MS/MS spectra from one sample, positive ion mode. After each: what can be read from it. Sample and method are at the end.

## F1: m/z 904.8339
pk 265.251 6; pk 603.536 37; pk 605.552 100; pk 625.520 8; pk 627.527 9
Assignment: Lipid: TG 54:2 (C57H106O6, [M+NH4]+). Sum composition; the individual chains are not resolved.
Fragment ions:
m/z 603.536 C39H71O4+
m/z 605.552 C39H73O4+

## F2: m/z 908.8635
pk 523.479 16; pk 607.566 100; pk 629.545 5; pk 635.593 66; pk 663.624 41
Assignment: Level 3: TG 54:0 | C57H110O6 | [M+NH4]+.
Fragment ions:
m/z 607.566 C39H75O4+

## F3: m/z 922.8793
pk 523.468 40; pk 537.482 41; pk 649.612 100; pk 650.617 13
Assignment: C58H116NO6+; most likely C58H112O6 as [M+NH4]+. No structure assigned. Likely class: Glycerolipids.
Fragment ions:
m/z 649.612 C42H81O4+

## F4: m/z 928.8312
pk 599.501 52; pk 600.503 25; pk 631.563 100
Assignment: C59H110NO6+; most likely C59H106O6 as [M+NH4]+. No structure assigned.
Fragment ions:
m/z 599.501 C39H67O4+
m/z 631.563 C41H75O4+

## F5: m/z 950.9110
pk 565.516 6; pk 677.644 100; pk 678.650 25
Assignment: C60H120NO6+; most likely C60H116O6 as [M+NH4]+. No structure assigned.
Fragment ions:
m/z 565.516 C36H69O4+
m/z 677.644 C44H85O4+
